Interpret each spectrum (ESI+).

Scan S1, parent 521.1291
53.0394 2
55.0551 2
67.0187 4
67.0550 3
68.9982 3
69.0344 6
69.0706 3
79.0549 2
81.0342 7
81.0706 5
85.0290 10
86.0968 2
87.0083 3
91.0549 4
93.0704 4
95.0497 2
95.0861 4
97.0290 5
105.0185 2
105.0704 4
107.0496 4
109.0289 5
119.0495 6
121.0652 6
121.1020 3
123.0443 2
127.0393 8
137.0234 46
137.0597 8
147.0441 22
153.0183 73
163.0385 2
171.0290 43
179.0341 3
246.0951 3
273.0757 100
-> Composition C24H25O13+; not identified further. Likely class: Flavonoids. Estimated probability 1.00. Collision energy 27.5.
Annotated peaks: m/z 273.0757 C15H13O5+; m/z 171.0290 C7H7O5+; m/z 153.0183 C7H5O4+; m/z 147.0441 C9H7O2+; m/z 137.0597 C8H9O2+; m/z 137.0234 C7H5O3+; m/z 127.0393 C6H7O3+; m/z 121.0652 C8H9O+; m/z 119.0495 C8H7O+; m/z 109.0289 C6H5O2+; m/z 107.0496 C7H7O+; m/z 97.0290 C5H5O2+; m/z 95.0861 C7H11+; m/z 93.0704 C7H9+; m/z 85.0290 C4H5O2+; m/z 81.0706 C6H9+; m/z 81.0342 C5H5O+; m/z 69.0344 C4H5O+

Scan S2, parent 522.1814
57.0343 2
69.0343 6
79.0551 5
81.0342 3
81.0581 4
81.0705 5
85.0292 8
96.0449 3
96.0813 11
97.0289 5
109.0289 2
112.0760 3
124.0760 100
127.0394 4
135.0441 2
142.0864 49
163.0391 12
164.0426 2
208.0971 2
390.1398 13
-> Tentative composition C21H32NO14+. Estimated probability 0.61. Collision energy 27.5.
Annotated peaks: m/z 390.1398 C16H24NO10+; m/z 163.0391 C9H7O3+; m/z 142.0864 C7H12NO2+; m/z 127.0394 C6H7O3+; m/z 124.0760 C7H10NO+; m/z 97.0289 C5H5O2+; m/z 96.0813 C6H10N+; m/z 85.0292 C4H5O2+; m/z 81.0705 C6H9+; m/z 79.0551 C6H7+; m/z 69.0343 C4H5O+

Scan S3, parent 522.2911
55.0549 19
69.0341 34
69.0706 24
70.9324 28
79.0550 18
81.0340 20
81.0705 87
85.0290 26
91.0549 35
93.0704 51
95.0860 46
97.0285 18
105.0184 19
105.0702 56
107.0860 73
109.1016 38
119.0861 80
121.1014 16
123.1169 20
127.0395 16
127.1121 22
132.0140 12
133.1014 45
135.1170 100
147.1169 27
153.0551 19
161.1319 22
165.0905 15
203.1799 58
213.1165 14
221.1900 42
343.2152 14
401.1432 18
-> Likely formula C24H40O11 ([M+NH4]+, ion C24H44NO11+). Estimated probability 0.91. Collision energy 27.5.
Annotated peaks: m/z 343.2152 C21H29NO3+•; m/z 221.1900 C15H25O+; m/z 203.1799 C15H23+; m/z 165.0905 C10H13O2+; m/z 161.1319 C12H17+; m/z 153.0551 C8H9O3+; m/z 147.1169 C11H15+; m/z 135.1170 C10H15+; m/z 133.1014 C10H13+; m/z 127.1121 C8H15O+; m/z 127.0395 C6H7O3+; m/z 123.1169 C9H15+; m/z 121.1014 C9H13+; m/z 119.0861 C9H11+; m/z 109.1016 C8H13+; m/z 107.0860 C8H11+; m/z 105.0702 C8H9+; m/z 105.0184 C3H5O4+; m/z 97.0285 C5H5O2+; m/z 95.0860 C7H11+; m/z 93.0704 C7H9+; m/z 91.0549 C7H7+; m/z 85.0290 C4H5O2+; m/z 81.0705 C6H9+; m/z 81.0340 C5H5O+; m/z 79.0550 C6H7+; m/z 69.0706 C5H9+; m/z 69.0341 C4H5O+; m/z 55.0549 C4H7+

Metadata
Species named by the depositors: Artocarpus heterophyllus
Acquired on: Q Exactive
Dataset: Reference metabolome of Artocarpus heterophyllus, several tissues, redundant spectra removed
